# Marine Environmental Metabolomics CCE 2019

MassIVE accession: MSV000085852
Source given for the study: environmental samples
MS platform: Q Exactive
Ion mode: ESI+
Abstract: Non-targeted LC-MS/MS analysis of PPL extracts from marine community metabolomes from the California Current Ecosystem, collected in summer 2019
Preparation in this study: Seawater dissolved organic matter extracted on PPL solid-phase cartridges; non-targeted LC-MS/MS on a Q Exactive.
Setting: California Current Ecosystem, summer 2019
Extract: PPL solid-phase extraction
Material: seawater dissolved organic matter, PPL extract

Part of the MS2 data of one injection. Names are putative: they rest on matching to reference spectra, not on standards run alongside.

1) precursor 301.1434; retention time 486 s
301.1438 100 precursor
109.0288 11 C6H5O2+
283.1333 11 C18H19O3+ (loss of H2O)
283.1694 6
241.1220 5
255.1370 5
257.1174 4 C16H17O3+ (loss of C2H4O)
107.0859 4 C8H11+
147.0801 4 C10H11O+
171.1164 4 C13H15+
145.1013 4
213.1269 4
81.0704 4 C6H9+
199.1117 3 C14H15O+
187.1121 3 C13H15O+
95.0861 3 C7H11+
109.0651 3 C7H9O+
159.1164 3 C12H15+
Assignment: The ion is C18H21O4+. Estimated probability 0.99.

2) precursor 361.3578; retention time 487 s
361.3577 100 precursor
81.0705 92 C6H9+
140.1434 28 C9H18N+
95.0860 23 C7H11+
157.1700 17 C9H21N2+
290.2841 15
137.1325 14 C10H17+
121.1014 10
84.0814 9 C5H10N+
79.0549 6 C6H7+
344.3313 6 C24H42N+ (loss of NH3)
138.1278 5 C9H16N+
109.1015 5 C8H13+
93.0704 5 C7H9+
107.0859 5 C8H11+
149.1325 4 C11H17+
86.0970 3
123.1171 3
Assignment: Likely formula C24H44N2 ([M+H]+, ion C24H45N2+). Estimated probability 0.97.
Chance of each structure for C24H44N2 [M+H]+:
CC(C)=CCCC(C)=CCCC(C)=CCN(CC=C(C)C)CCCCN (in silico) 0.21
other 0.79

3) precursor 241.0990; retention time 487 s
241.0993 100 precursor
135.1169 51 C10H15+
121.1014 28
163.1118 24 C11H15O+ (loss of C2H3ClO)
159.1169 19 C12H15+ (loss of CH3ClO2)
205.1224 17 C13H17O2+ (loss of HCl)
135.0807 16 C9H11O+
223.0891 13 C13H16ClO+ (loss of H2O)
107.0859 12 C8H11+
145.1013 12
187.1118 12 C13H15O+ (loss of H3ClO)
119.0857 10 C9H11+
191.1066 10 C12H15O2+ (loss of CH3Cl)
137.0961 9 C9H13O+
149.0961 8 C10H13O+ (loss of C3H5ClO)
161.1325 8 C12H17+ (loss of CHClO2)
177.1273 8 C12H17O+ (loss of CHClO)
121.0651 8 C8H9O+
Assignment: The ion is C13H18ClO2+. Estimated probability 0.99.

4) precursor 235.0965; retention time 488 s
235.0965 100 precursor
161.0599 27 C10H9O2+ (loss of C3H6O2)
175.0756 20 C11H11O2+ (loss of C2H4O2)
95.0497 18 C6H7O+
123.0443 17 C7H7O2+
147.0805 12 C10H11O+ (loss of C3H4O3)
133.0650 11 C9H9O+
204.0782 11 C12H12O3+•
189.1276 10
119.0858 10 C9H11+
217.1221 9
175.1117 9
203.1065 9
161.0960 8 C11H13O+ (loss of C2H2O3)
133.1013 7
105.0703 7 C8H9+
220.0732 7 C12H12O4+•
147.1169 5 C11H15+ (loss of C2O4)
Assignment: The ion is C13H15O4+. Estimated probability 1.00.

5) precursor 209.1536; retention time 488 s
133.1013 100
107.0859 91 C8H11+
173.1326 73 C13H17+ (loss of 2 H2O)
149.0962 65 C10H13O+ (loss of C3H8O)
209.1543 57 precursor
131.0857 51 C10H11+ (loss of C3H10O2)
97.0653 47 C6H9O+
91.0548 45 C7H7+
93.0704 42 C7H9+
135.0805 42 C9H11O+ (loss of C4H10O)
121.1014 36
191.1431 35 C13H19O+ (loss of H2O)
177.0910 34
105.0703 33 C8H9+
125.0962 31 C8H13O+ (loss of C5H8O)
81.0705 30 C6H9+
149.1326 28 C11H17+ (loss of C2H4O2)
79.0549 26 C6H7+
Assignment: The ion is C13H21O2+. May be an in-source fragment. Estimated probability 1.00.

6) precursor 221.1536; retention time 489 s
85.0290 100 C4H5O2+
221.1531 92 precursor
161.0962 88 C11H13O+ (loss of C3H8O)
119.0858 53 C9H11+
175.1481 50 C13H19+ (loss of CH2O2)
179.1067 48 C11H15O2+ (loss of C3H6)
137.0963 47 C9H13O+ (loss of C5H8O)
133.1013 41
123.0807 39 C8H11O+ (loss of C6H10O)
105.0703 39 C8H9+
95.0860 37 C7H11+
203.1065 35
203.1431 33 C14H19O+ (loss of H2O)
175.1121 33 C12H15O+ (loss of C2H6O)
109.1016 30 C8H13+
81.0705 29 C6H9+
185.1326 28 C14H17+ (loss of 2 H2O)
107.0861 28 C8H11+
Assignment: The ion is C14H21O2+. Estimated probability 1.00.

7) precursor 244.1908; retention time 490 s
209.1536 100 C13H21O2+ (loss of H2O + NH3)
173.1326 55 C13H17+ (loss of H9NO3)
227.1642 49 C13H23O3+ (loss of NH3)
133.1013 44
191.1431 29 C13H19O+ (loss of 2 H2O + NH3)
125.0963 13 C8H13O+
163.1481 12 C12H19+ (loss of CH7NO3)
81.0705 10 C6H9+
107.0859 10 C8H11+
149.1326 9 C11H17+ (loss of C2H9NO3)
131.0857 8 C10H11+
111.0808 8 C7H11O+
97.0653 7 C6H9O+
91.0547 6 C7H7+
95.0861 6 C7H11+
93.0704 5 C7H9+
145.1012 5
121.1014 4
Assignment: Likely formula C13H22O3 ([M+NH4]+, ion C13H26NO3+). Estimated probability 0.96.
Chance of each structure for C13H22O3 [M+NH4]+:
tridecane-2,7,12-trione, CC(=O)CCCCC(=O)CCCCC(C)=O 0.28
other 0.72

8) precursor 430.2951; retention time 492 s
430.2969 100 precursor
112.0761 84 C6H10NO+
96.0813 81 C6H10N+
93.0705 29 C7H9+
95.0497 26 C6H7O+
107.0860 26 C8H11+
109.0651 25 C7H9O+
119.0857 22 C9H11+
81.0706 19 C6H9+
95.0861 19 C7H11+
121.1013 17
109.1014 16 C8H13+
121.0653 16 C8H9O+
133.1017 16
81.0342 16 C5H5O+
145.1013 14
105.0702 14 C8H9+
91.0549 14 C7H7+
Assignment: The ion is C26H40NO4+. Estimated probability 1.00.

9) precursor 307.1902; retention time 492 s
155.1067 100 C9H15O2+
113.0965 60 C7H13O+
97.0653 27 C6H9O+
95.0861 16 C7H11+
307.1897 9 precursor
289.1794 7
109.0652 6 C7H9O+
189.1274 4 C13H17O+
137.0961 4 C9H13O+
247.1326 4
205.1221 3
159.1171 3
275.1277 3
107.0860 3
231.1380 3
271.1690 3
137.0598 3
119.0857 3
Assignment: The ion is C18H27O4+. Estimated probability 1.00.

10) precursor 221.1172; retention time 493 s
203.1067 100 C13H15O2+ (loss of H2O)
221.1171 78 precursor
175.1118 49 C12H15O+ (loss of CH2O2)
105.0703 46 C8H9+
165.0548 29 C9H9O3+ (loss of C4H8)
147.1169 28 C11H15+ (loss of C2H2O3)
161.0961 25 C11H13O+ (loss of C2H4O2)
157.1013 15 C12H13+ (loss of CH2O2 + H2O)
119.0858 14 C9H11+
151.1120 12 C10H15O+ (loss of C3H2O2)
133.1013 12
179.1065 11 C11H15O2+ (loss of C2H2O)
109.1015 10 C8H13+
147.0806 9 C10H11O+ (loss of C3H6O2)
137.0597 9 C8H9O2+ (loss of C5H8O)
133.0648 8 C9H9O+ (loss of C4H8O2)
93.0704 8 C7H9+
95.0859 8 C7H11+
Assignment: Likely formula C13H16O3 ([M+H]+, ion C13H17O3+). Estimated probability 0.88.

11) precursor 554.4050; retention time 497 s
554.4055 100 precursor
536.3948 27 C31H54NO6+ (loss of H2O)
156.1020 22 C8H14NO2+
518.3840 18 C31H52NO5+ (loss of 2 H2O)
95.0860 12 C7H11+
444.3471 10
312.2166 10
238.1803 9 C14H24NO2+
462.3575 8
294.2065 8 C17H28NO3+
500.3737 8 C31H50NO4+ (loss of 3 H2O)
480.3692 6 C28H50NO5+ (loss of C3H6O2)
110.0968 6 C7H12N+
138.0913 5 C8H12NO+
284.2222 5 C16H30NO3+
107.0858 5 C8H11+
93.0703 4 C7H9+
266.2111 4
Assignment: Likely formula C31H55NO7 ([M+H]+, ion C31H56NO7+). Estimated probability 0.89.

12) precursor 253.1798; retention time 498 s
235.1693 100 C15H23O2+ (loss of H2O)
253.1798 64 precursor
95.0497 57 C6H7O+
93.0704 26 C7H9+
81.0705 26 C6H9+
95.0861 21 C7H11+
97.0653 21 C6H9O+
107.0859 19 C8H11+
133.1013 18
79.0549 13 C6H7+
105.0703 12 C8H9+
121.1014 12
119.0859 12 C9H11+
193.1590 11 C13H21O+ (loss of C2H4O2)
159.1168 11 C12H15+ (loss of C3H10O3)
109.1015 10 C8H13+
91.0548 10 C7H7+
147.1167 10 C11H15+
Assignment: Likely formula C15H24O3 ([M+H]+, ion C15H25O3+). Estimated probability 0.78.

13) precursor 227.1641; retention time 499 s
119.0858 100 C9H11+
209.1536 82 C13H21O2+ (loss of H2O)
191.1431 56 C13H19O+ (loss of 2 H2O)
135.1169 49 C10H15+ (loss of C3H8O3)
173.1326 47 C13H17+ (loss of 3 H2O)
125.0963 33 C8H13O+
133.1013 27
91.0548 21 C7H7+
107.0859 19 C8H11+
163.1481 19 C12H19+ (loss of CH2O2 + H2O)
137.0962 16 C9H13O+ (loss of C4H10O2)
109.1015 14 C8H13+
111.0808 14 C7H11O+
93.0704 14 C7H9+
95.0861 12 C7H11+
97.0653 12 C6H9O+
95.0497 11 C6H7O+
145.1012 11
Assignment: Likely formula C13H22O3 ([M+H]+, ion C13H23O3+). Estimated probability 0.81.

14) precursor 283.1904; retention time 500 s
147.1168 100 C11H15+
223.1692 75 C14H23O2+ (loss of C2H4O2)
121.1014 68
205.1587 47 C14H21O+ (loss of C2H6O3)
145.1012 22
85.0654 18 C5H9O+
105.0703 18 C8H9+
187.1482 16 C14H19+ (loss of C2H8O4)
167.1067 13 C10H15O2+
119.0858 13 C9H11+
181.1222 13 C11H17O2+
219.1379 12 C14H19O2+ (loss of C2H8O2)
83.0861 11 C6H11+
107.0859 10 C8H11+
283.1929 10 precursor
135.1169 10 C10H15+
123.0807 9 C8H11O+
133.1013 9
Assignment: Likely formula C16H26O4 ([M+H]+, ion C16H27O4+). Estimated probability 0.90.

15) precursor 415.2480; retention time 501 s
397.2387 100 C25H33O4+ (loss of H2O)
171.1169 61 C13H15+
199.1119 59 C14H15O+
119.0859 48 C9H11+
145.1013 46
159.0806 45 C11H11O+
151.0755 42 C9H11O2+
133.1013 35
105.0703 32 C8H9+
131.0857 30 C10H11+
161.0962 30 C11H13O+
143.0856 29 C11H11+
227.1066 26 C15H15O2+
93.0703 26 C7H9+
147.0805 26 C10H11O+
217.1221 26 C14H17O2+
137.0962 26 C9H13O+
165.0912 25 C10H13O2+
Assignment: The ion is C25H35O5+. Estimated probability 1.00.

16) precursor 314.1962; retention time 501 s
237.1485 100 C14H21O3+ (loss of C2H7NO2)
173.1326 44 C13H17+
163.1118 30 C11H15O+
219.1380 25 C14H19O2+ (loss of C2H9NO3)
145.1013 22
121.1014 10
133.1013 10
201.1272 9 C14H17O+
223.1327 7 C13H19O3+ (loss of C3H9NO2)
261.1850 7
109.0652 6 C7H9O+
297.1695 6
279.1956 6
109.1016 6 C8H13+
191.1433 5 C13H19O+
81.0705 5 C6H9+
135.1167 5 C10H15+
144.1018 4
Assignment: The ion is C16H28NO5+. Estimated probability 1.00.

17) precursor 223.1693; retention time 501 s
223.1688 100 precursor
163.1119 100 C11H15O+ (loss of C3H8O)
121.1015 96
95.0860 91 C7H11+
81.0705 80 C6H9+
205.1587 71 C14H21O+ (loss of H2O)
107.0859 71 C8H11+
147.1169 62 C11H15+ (loss of C3H8O2)
109.1016 57 C8H13+
145.1013 55
119.0857 50 C9H11+
149.0963 50 C10H13O+ (loss of C4H10O)
93.0705 49 C7H9+
149.0236 46
135.1170 45 C10H15+ (loss of C4H8O2)
105.0702 44 C8H9+
205.1226 38
165.0912 37 C10H13O2+ (loss of C4H10)
Assignment: The ion is C14H23O2+. Estimated probability 1.00.

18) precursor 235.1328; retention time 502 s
235.1327 100 precursor
161.0961 41 C11H13O+ (loss of C3H6O2)
203.1067 33 C13H15O2+ (loss of CH4O)
175.1118 20 C12H15O+ (loss of C2H4O2)
133.1014 19
193.1225 16 C12H17O2+ (loss of C2H2O)
147.0806 14 C10H11O+ (loss of C4H8O2)
119.0857 13 C9H11+
217.1225 13 C14H17O2+ (loss of H2O)
189.1276 11 C13H17O+ (loss of CH2O2)
147.1170 11 C11H15+ (loss of C3H4O3)
109.0289 10 C6H5O2+
105.0703 9 C8H9+
179.0704 9 C10H11O3+ (loss of C4H8)
107.0859 9 C8H11+
121.0651 9 C8H9O+
157.1012 8 C12H13+ (loss of C2H6O3)
143.0857 8 C11H11+ (loss of C3H8O3)
Assignment: The ion is C14H19O3+. Estimated probability 1.00.

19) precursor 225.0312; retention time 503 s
225.0313 100 precursor
142.9895 40 C6H4ClO2+ (loss of C5H6O)
109.0288 28 C6H5O2+
190.0625 17 C11H10O3+•
109.1015 14
147.0441 8 C9H7O2+ (loss of C2H3ClO)
197.1537 8
161.0598 8 C10H9O2+ (loss of CHClO)
189.0547 7 C11H9O3+ (loss of HCl)
207.1379 7
147.1169 4
193.1225 3
165.1276 3
151.0754 3
81.0706 2
121.1015 2
95.0861 2
161.1325 2
Assignment: Likely formula C11H9ClO3 ([M+H]+, ion C11H10ClO3+). Estimated probability 0.94.

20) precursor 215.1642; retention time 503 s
95.0861 100 C7H11+
215.1649 57 precursor
161.1326 53 C12H17+ (loss of 3 H2O)
151.1483 44
109.1016 39 C8H13+
81.0705 34 C6H9+
107.0860 33 C8H11+
97.1017 23 C7H13+
119.0859 21 C9H11+ (loss of C3H12O3)
133.1014 18
79.0549 15 C6H7+
85.0655 15 C5H9O+
121.1016 13
105.0704 12 C8H9+
91.0548 11 C7H7+
169.1586 11
142.0040 10
179.1434 9 C12H19O+ (loss of 2 H2O)
Assignment: Level 3: related to the [M+H]+ ion of 3-Hydroxydecanoic acid, CCCCCCCC(O)CC(=O)O, with +C2H2 (+26.0157 Da). That gives C12H22O3 ([M+H]+). Treat the relationship as a lead only.

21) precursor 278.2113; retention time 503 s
113.0601 100 C6H9O2+
81.0706 42 C6H9+
93.0705 32 C7H9+
278.2126 32 precursor
107.0861 32 C8H11+
130.0866 31 C6H12NO2+
79.0549 29 C6H7+
95.0861 22 C7H11+
215.1436 12 C15H19O+ (loss of C2H9NO)
243.1382 10
121.1016 9
105.0703 9 C8H9+
261.1486 9
91.0548 9 C7H7+
260.1701 8
246.1120 7
260.1332 7
201.1644 6 C15H21+ (loss of C2H7NO2)
Assignment: The ion is C17H28NO2+. Estimated probability 0.99.

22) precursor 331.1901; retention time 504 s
331.1903 100 precursor
313.1798 44 C20H25O3+ (loss of H2O)
149.0963 37 C10H13O+
135.0806 25 C9H11O+
285.1848 24 C19H25O2+ (loss of CH2O2)
85.0290 24 C4H5O2+
107.0859 23 C8H11+
119.0859 20 C9H11+
271.1694 20 C18H23O2+ (loss of C2H4O2)
93.0705 19 C7H9+
95.0860 19 C7H11+
121.0651 19 C8H9O+
313.1437 18
253.1590 18 C18H21O+ (loss of C2H6O3)
133.1012 18
145.1013 18
81.0707 17 C6H9+
295.1688 17
Assignment: The ion is C20H27O4+. Estimated probability 1.00.

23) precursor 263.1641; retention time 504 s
263.1647 100 precursor
245.1536 24 C16H21O2+ (loss of H2O)
161.0961 21 C11H13O+
119.0858 19 C9H11+
133.1013 17
175.0755 16
147.0805 15 C10H11O+
189.0910 13 C12H13O2+ (loss of C4H10O)
203.1431 13 C14H19O+ (loss of C2H4O2)
217.1226 12
203.1066 12
217.1584 12 C15H21O+ (loss of CH2O2)
159.1169 12 C12H15+
149.0961 11 C10H13O+
157.1014 11 C12H13+
105.0703 10 C8H9+
107.0860 10 C8H11+
207.1017 10 C12H15O3+ (loss of C4H8)
Assignment: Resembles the [M+H-H2O]+ spectrum of artemisinin (CC1CCC2C(C)C(=O)OC3OC4(C)CCC1C32OO4, m/z 265.1434); the precursor differs by +CH2 -O. That gives C16H23O3+. The scaffold is a hypothesis.

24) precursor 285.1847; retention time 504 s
121.0651 100 C8H9O+
285.1853 44 precursor
147.1169 30 C11H15+
151.1119 27 C10H15O+
267.1747 13 C19H23O+ (loss of H2O)
133.1013 13
81.0705 11 C6H9+
107.0860 11 C8H11+
93.0706 11 C7H9+
147.0805 10 C10H11O+
95.0863 9 C7H11+
109.1015 9 C8H13+
159.1169 9 C12H15+
239.1429 8
105.0704 8 C8H9+
135.0808 8 C9H11O+
97.0652 8
225.1283 8
Assignment: Formula C19H24O2, ion [M+H]+. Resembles Androsta-1,4-Dien-3,17-Dione (CC12C=CC(=O)C=C1CCC1C2CCC2(C)C(=O)CCC12) but not peak for peak; possibly an isomer. Co-elutes with 22, which gives this ion as a fragment: possibly formed in the source.

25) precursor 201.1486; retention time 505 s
123.1171 100 C9H15+ (loss of C2H6O3)
81.0705 47 C6H9+
133.1013 38
187.1329 32 C10H19O3+ (loss of CH2)
83.0862 21 C6H11+
93.0704 15 C7H9+
151.1118 9 C10H15O+ (loss of CH6O2)
169.1223 9 C10H17O2+ (loss of CH4O)
109.1016 7 C8H13+ (loss of C3H8O3)
111.0808 7 C7H11O+ (loss of C4H10O2)
105.0703 6 C8H9+ (loss of C3H12O3)
141.1275 5 C9H17O+ (loss of C2H4O2)
91.0548 4 C7H7+
107.0859 4 C8H11+ (loss of C3H10O3)
97.1017 4
95.0861 4
85.0654 3
79.0549 2
Assignment: The ion is C11H21O3+. Estimated probability 1.00.

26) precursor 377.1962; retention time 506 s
377.1965 100 precursor
359.1858 73 C21H27O5+ (loss of H2O)
107.0860 53 C8H11+
341.1752 43 C21H25O4+ (loss of 2 H2O)
95.0859 42 C7H11+
299.1651 42 C19H23O3+ (loss of C2H6O3)
109.0652 41 C7H9O+
133.1014 40
105.0702 40 C8H9+
119.0858 39 C9H11+
313.1805 37 C20H25O3+ (loss of CH2O2 + H2O)
161.0960 36 C11H13O+
331.1906 36 C20H27O4+ (loss of CH2O2)
93.0703 36 C7H9+
145.1009 35
121.1015 35
123.0805 34 C8H11O+
281.1540 34 C19H21O2+ (loss of C2H8O4)
Assignment: Likely formula C21H28O6 ([M+H]+, ion C21H29O6+). Estimated probability 0.90.

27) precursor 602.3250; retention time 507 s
584.3141 100 C33H47NO6P+ (loss of H2O)
97.0653 85 C6H9O+
602.3232 64 precursor
82.0657 39 C5H8N+
100.0760 34 C5H10NO+
149.0961 32 C10H13O+
80.0501 25 C5H6N+
184.0737 21 C5H15NO4P+
208.0887 19
109.0653 15 C7H9O+
93.0704 14 C7H9+
81.0706 14 C6H9+
135.0807 14 C9H11O+
95.0495 14 C6H7O+
131.0858 13 C10H11+
161.0964 13 C11H13O+
456.2748 13
119.0860 13 C9H11+
Assignment: Precursor ion composition C33H49NO7P+; no structure assigned.

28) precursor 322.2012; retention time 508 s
287.1642 100 C18H23O3+ (loss of H2O + NH3)
305.1745 27
322.2025 13 precursor
119.0844 9
227.1429 8 C16H19O+ (loss of C2H9NO3)
187.1118 8 C13H15O+
269.1538 7 C18H21O2+ (loss of 2 H2O + NH3)
241.1584 6
259.1688 5
189.1274 5 C13H17O+
83.0485 4 C5H7O+
173.0962 4
162.0550 3
105.0689 3
171.1166 3
245.1533 3
159.1169 3
107.0845 2
Assignment: Likely formula C18H24O4 ([M+NH4]+, ion C18H28NO4+). Estimated probability 0.98.
Chance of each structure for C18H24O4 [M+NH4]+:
CC1=CC(=O)C(C)(CCC(=O)O)C2C3CC4CC12CC4(C)O3 0.14
CC(C=CC1(O)C(C)=C(C2CC2)C(=O)CC1(C)C)=CC(=O)O 0.13
C=CCC1=C(C)C(O)(C=CC(C)=CC(=O)O)C(C)(C)CC1=O 0.06
CC12CCC34CC3(CC(=O)O)C(=O)CCC4C1(C)CCC2=O 0.06
other 0.61

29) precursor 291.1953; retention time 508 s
291.1956 100 precursor
273.1849 27 C18H25O2+ (loss of H2O)
95.0860 26 C7H11+
245.1537 20 C16H21O2+ (loss of C2H6O)
149.0962 20 C10H13O+
151.0755 19 C9H11O2+
273.1490 18
113.0963 15 C7H13O+
207.1378 15 C13H19O2+ (loss of C5H8O)
231.1390 14 C15H19O2+ (loss of C3H8O)
171.1169 14 C13H15+
189.1273 14 C13H17O+
145.1012 13
213.1275 13 C15H17O+ (loss of C3H10O2)
121.1014 13
135.0806 12 C9H11O+
173.1326 12 C13H17+
157.1012 12 C12H13+
Assignment: The ion is C18H27O3+. Estimated probability 1.00.
